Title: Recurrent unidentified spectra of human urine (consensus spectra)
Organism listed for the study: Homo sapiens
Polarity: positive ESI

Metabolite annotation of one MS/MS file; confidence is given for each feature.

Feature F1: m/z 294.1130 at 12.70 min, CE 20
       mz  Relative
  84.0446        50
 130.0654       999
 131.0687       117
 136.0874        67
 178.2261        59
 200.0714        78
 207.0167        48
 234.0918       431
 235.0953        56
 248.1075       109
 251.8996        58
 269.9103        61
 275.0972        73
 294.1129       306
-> Ion formula C18H16NO3+; adduct and structure open. Another ion of the same compound would help confirm this. Confidence 0.95.

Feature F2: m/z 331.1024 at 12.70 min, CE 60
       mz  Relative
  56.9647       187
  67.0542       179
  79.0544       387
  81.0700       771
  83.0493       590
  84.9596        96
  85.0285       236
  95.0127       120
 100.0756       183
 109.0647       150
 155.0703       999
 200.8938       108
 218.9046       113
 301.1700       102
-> C14H19O9+; most likely C14H18O9 as [M+H]+. No structure assigned. Likely class: Organooxygen compounds. Confidence 0.91.

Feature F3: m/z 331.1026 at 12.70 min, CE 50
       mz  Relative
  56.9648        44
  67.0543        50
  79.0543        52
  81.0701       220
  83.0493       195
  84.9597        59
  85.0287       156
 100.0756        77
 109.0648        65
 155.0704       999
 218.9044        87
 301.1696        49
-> Fragment formulas: 155.0704 C8H11O3+, 81.0701 C6H9+. C14H19O9+; most likely C14H18O9 as [M+H]+. No structure assigned. Likely class: Organooxygen compounds. Confidence 0.95.

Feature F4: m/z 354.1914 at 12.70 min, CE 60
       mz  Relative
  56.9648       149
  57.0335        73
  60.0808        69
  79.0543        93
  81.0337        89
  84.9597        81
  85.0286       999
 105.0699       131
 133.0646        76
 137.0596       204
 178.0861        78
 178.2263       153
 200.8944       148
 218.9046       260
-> Ion formula C18H28NO6+; adduct and structure open. Confidence 0.91.

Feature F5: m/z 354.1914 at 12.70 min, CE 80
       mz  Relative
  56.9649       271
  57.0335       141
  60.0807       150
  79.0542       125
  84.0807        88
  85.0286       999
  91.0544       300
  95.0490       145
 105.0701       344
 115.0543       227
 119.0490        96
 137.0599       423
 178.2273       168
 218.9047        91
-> Fragment formulas: 137.0599 C8H9O2+, 105.0701 C8H9+, 85.0286 C4H5O2+. C18H28NO6+; most likely C18H27NO6 as [M+H]+. No structure assigned. Confidence 0.95.

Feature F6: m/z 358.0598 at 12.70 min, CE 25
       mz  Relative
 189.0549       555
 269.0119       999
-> Ion formula C14H16NO8S+; adduct and structure open. Confidence 0.94.

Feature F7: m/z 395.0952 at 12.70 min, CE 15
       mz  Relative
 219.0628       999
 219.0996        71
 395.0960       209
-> C16H20NaO10+; most likely C16H20O10 as [M+Na]+. No structure assigned. Likely class: Organooxygen compounds. Confidence 0.93.

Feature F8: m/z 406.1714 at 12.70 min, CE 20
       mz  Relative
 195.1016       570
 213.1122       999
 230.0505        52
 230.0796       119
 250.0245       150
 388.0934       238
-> C17H28NO10+; most likely C17H24O10 as [M+NH4]+. No structure assigned. Confidence 0.96.

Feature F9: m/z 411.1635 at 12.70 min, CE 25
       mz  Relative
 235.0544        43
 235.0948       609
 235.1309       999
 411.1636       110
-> Peaks explained: 235.1309 C12H20NaO3+, 235.0948 C11H16NaO4+. C18H28NaO9+; most likely C18H28O9 as [M+Na]+. No structure assigned. Confidence 0.94.

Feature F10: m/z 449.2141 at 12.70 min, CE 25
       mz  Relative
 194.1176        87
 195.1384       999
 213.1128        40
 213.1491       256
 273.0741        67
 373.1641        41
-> Ion formula C22H34NaO8+; adduct and structure open. Possibly formed in the source. Confidence 0.95.

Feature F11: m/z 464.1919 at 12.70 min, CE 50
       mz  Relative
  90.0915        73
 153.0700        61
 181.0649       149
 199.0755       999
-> Precursor ion composition C23H30NO9+; no structure assigned.

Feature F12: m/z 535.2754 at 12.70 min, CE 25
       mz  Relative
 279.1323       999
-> Ion formula C24H40N4NaO8+; adduct and structure open. Likely class: Carboxylic acids and derivatives. Confidence 0.97.

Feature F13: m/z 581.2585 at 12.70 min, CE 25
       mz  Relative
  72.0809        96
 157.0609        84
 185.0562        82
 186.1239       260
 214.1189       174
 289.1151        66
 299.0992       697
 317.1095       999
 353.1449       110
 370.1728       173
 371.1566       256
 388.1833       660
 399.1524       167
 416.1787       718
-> Assigned ions: 416.1787 C16H26N5O8+, 317.1095 C11H17N4O7+, 299.0992 C11H15N4O6+. C25H37N6O10+; most likely C25H36N6O10 as [M+H]+. No structure assigned. Likely class: Carboxylic acids and derivatives. Confidence 0.96.

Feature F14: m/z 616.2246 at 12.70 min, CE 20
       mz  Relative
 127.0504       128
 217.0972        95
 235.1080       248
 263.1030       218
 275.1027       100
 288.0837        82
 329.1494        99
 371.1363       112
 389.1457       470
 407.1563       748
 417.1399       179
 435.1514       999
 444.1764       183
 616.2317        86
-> Assigned ions: 444.1764 C22H26N3O7+, 435.1514 C19H23N4O8+, 263.1030 C13H15N2O4+, 235.1080 C12H15N2O3+. C28H34N5O11+; most likely C28H33N5O11 as [M+H]+. No structure assigned. Confidence 0.98.
Possible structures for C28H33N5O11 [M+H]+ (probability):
  NC(CC(=O)O)C(=O)NCC(=O)NC(CC(=O)O)C(=O)NC(Cc1ccccc1)C(=O)NC(Cc1ccc(O)cc1)C(=O)O (in silico) 0.14
  other 0.86

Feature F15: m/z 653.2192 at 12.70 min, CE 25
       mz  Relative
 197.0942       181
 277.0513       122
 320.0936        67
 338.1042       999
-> Level 4: C30H35ClF2N4O8 | [M+H]+.

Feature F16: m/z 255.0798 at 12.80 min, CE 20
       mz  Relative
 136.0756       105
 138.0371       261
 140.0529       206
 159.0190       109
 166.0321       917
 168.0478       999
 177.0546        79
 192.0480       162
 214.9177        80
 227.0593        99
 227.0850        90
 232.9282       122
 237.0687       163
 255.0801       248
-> Fragments: 168.0478 C8H10NOS+, 166.0321 C8H8NOS+, 138.0371 C7H8NS+. Tentative composition C11H15N2O3S+. Confidence 0.84.

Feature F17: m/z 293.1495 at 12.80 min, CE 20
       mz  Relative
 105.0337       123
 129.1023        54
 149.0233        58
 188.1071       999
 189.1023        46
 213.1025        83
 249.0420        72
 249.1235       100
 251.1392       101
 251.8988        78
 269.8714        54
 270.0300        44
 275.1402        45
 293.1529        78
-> Fragments: 251.1392 C13H19N2O3+, 249.1235 C13H17N2O3+, 188.1071 C12H14NO+, 105.0337 C7H5O+. C15H21N2O4+; most likely C15H20N2O4 as [M+H]+. No structure assigned. Confidence 0.94.
Possible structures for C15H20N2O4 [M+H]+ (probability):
  2-acetamido-6-benzamidohexanoic acid, CC(=O)NC(CCCCNC(=O)c1ccccc1)C(=O)O 0.46
  other 0.54

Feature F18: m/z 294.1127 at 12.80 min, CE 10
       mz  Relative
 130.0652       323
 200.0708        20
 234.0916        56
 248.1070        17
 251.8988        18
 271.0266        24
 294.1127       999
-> C18H16NO3+; most likely C18H15NO3 as [M+H]+. No structure assigned. Confidence 0.89.

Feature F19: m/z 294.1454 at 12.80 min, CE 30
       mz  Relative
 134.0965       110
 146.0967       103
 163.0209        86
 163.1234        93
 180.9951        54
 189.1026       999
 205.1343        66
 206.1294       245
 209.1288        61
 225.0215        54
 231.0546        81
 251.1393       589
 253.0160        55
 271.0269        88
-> C14H20N3O4+; most likely C14H19N3O4 as [M+H]+. No structure assigned. Likely class: Carboxylic acids and derivatives. Confidence 0.94.

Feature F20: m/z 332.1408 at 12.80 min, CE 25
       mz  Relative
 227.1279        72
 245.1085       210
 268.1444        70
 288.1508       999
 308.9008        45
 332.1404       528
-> C17H19FN3O3+; most likely C17H18FN3O3 as [M+H]+. No structure assigned. Likely class: Quinolines and derivatives. Confidence 0.96.

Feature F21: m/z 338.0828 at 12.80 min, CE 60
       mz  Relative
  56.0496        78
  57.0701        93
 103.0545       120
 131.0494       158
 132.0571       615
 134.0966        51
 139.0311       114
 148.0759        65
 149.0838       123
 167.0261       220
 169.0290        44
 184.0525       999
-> C13H21ClNO5S+; most likely C13H20ClNO5S as [M+H]+. No structure assigned. Confidence 0.96.

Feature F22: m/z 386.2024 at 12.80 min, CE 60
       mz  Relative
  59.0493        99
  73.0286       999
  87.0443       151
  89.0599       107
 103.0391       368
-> C15H32NO10+; most likely C15H28O10 as [M+NH4]+. No structure assigned. Likely class: Carboxylic acids and derivatives. Confidence 0.92.
Possible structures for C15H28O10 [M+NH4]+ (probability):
  O=COCCOCCOCCOCCOCCOCCOCC(=O)O (in silico) 0.17
  O=COC(=O)COCCOCCOCCOCCOCCOCCO (in silico) 0.04
  other 0.79

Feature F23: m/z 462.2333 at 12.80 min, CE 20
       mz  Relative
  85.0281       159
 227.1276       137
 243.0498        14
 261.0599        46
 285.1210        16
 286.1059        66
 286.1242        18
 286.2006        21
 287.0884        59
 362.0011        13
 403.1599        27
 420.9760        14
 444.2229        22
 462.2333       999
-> Ion formula C21H36NO10+; adduct and structure open. Likely class: Fatty Acyls. Confidence 1.00.

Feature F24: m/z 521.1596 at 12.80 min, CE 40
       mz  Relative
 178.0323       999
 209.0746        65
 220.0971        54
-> Fragments: 220.0971 C12H14NO3+, 209.0746 C10H13N2OS+, 178.0323 C9H8NOS+. C24H29N2O9S+; most likely C24H28N2O9S as [M+H]+. No structure assigned. Likely class: Benzothiazepines. Confidence 0.95.
Possible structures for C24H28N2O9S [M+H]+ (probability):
  CNCCN1C(=O)C(OC2OC(C(=O)O)C(O)C(O)C2O)C(c2ccc(O)cc2)Sc2ccccc21 (in silico) 0.20
  CNCCN1C(=O)C(O)C(c2ccc(OC3OC(C(=O)O)C(O)C(O)C3O)cc2)Sc2ccccc21 (in silico) 0.04
  other 0.76

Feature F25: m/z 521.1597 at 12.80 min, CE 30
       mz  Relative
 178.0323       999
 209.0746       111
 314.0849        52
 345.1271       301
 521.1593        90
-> C24H29N2O9S+; most likely C24H28N2O9S as [M+H]+. No structure assigned. Likely class: Benzothiazepines. Confidence 0.94.
Possible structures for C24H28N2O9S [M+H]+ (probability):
  CNCCN1C(=O)C(OC2OC(C(=O)O)C(O)C(O)C2O)C(c2ccc(O)cc2)Sc2ccccc21 (in silico) 0.20
  CNCCN1C(=O)C(O)C(c2ccc(OC3OC(C(=O)O)C(O)C(O)C3O)cc2)Sc2ccccc21 (in silico) 0.04
  other 0.76

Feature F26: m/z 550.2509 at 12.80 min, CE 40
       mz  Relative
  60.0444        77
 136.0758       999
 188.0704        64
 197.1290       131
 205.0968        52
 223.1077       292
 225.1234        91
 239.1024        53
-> Fragments: 225.1234 C11H17N2O3+, 223.1077 C11H15N2O3+, 197.1290 C10H17N2O2+, 136.0758 C8H10NO+. C25H36N5O9+; most likely C25H35N5O9 as [M+H]+. No structure assigned. Likely class: Polypeptides. Confidence 0.95.
Possible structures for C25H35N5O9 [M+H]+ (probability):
  CC(C)CC(NC(=O)C1CCC(=O)N1)C(=O)NC(CO)C(=O)NC(Cc1ccc(O)cc1)C(=O)NCC(=O)O (in silico) 0.12
  CCC(C)C(NC(=O)C1CCC(=O)N1)C(=O)NC(CO)C(=O)NC(Cc1ccc(O)cc1)C(=O)NCC(=O)O (in silico) 0.04
  other 0.84

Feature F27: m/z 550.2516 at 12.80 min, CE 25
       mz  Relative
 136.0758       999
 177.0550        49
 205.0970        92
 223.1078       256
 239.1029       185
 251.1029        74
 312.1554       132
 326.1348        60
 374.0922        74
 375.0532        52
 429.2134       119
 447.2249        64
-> C25H36N5O9+; most likely C25H35N5O9 as [M+H]+. No structure assigned. Likely class: Polypeptides. Confidence 0.93.
Possible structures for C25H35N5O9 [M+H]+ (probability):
  CC(C)CC(NC(=O)C1CCC(=O)N1)C(=O)NC(CO)C(=O)NC(Cc1ccc(O)cc1)C(=O)NCC(=O)O (in silico) 0.12
  CCC(C)C(NC(=O)C1CCC(=O)N1)C(=O)NC(CO)C(=O)NC(Cc1ccc(O)cc1)C(=O)NCC(=O)O (in silico) 0.04
  other 0.84

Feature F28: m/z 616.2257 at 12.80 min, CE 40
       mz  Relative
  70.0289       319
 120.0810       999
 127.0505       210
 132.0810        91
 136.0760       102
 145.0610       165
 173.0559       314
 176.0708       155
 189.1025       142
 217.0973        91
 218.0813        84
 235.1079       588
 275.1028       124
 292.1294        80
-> Peaks explained: 235.1079 C12H15N2O3+, 173.0559 C6H9N2O4+, 120.0810 C8H10N+, 70.0289 C3H4NO+. C28H34N5O11+; most likely C28H33N5O11 as [M+H]+. No structure assigned. Likely class: Polypeptides. Confidence 0.99.
Possible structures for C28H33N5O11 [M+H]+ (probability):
  NC(CC(=O)O)C(=O)NCC(=O)NC(CC(=O)O)C(=O)NC(Cc1ccccc1)C(=O)NC(Cc1ccc(O)cc1)C(=O)O (in silico) 0.21
  other 0.79

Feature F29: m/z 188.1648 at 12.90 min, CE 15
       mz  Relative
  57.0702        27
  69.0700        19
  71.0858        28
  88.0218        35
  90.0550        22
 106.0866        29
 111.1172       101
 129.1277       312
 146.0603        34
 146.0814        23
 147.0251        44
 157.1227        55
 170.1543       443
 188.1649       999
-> C10H22NO2+; most likely C10H21NO2 as [M+H]+. No structure assigned. Confidence 0.82.

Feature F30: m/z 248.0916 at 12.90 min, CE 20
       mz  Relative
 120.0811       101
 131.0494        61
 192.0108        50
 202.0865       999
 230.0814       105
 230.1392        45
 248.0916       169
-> Peaks explained: 230.0814 C13H12NO3+, 202.0865 C12H12NO2+, 120.0811 C8H10N+. Ion formula C13H14NO4+; adduct and structure open. Confidence 1.00.

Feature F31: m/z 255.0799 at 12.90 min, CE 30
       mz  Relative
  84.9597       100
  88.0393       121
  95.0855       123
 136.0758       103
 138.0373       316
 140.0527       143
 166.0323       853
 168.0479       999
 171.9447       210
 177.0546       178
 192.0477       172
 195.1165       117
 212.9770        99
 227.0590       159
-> C11H15N2O3S+; most likely C11H14N2O3S as [M+H]+. No structure assigned. Confidence 0.91.

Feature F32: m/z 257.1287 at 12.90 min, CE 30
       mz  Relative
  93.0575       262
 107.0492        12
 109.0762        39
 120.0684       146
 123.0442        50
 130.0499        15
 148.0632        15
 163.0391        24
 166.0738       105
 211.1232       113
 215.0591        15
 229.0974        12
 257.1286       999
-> Main product ions: 211.1232 C14H15N2+, 123.0442 C7H7O2+. Ion formula C15H17N2O2+; adduct and structure open. Likely class: Carboxylic acids and derivatives. Confidence 0.99.

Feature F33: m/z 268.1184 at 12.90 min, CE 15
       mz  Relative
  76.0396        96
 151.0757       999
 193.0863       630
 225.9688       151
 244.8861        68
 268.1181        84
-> Ion formula C13H18NO5+; adduct and structure open. Confidence 1.00.
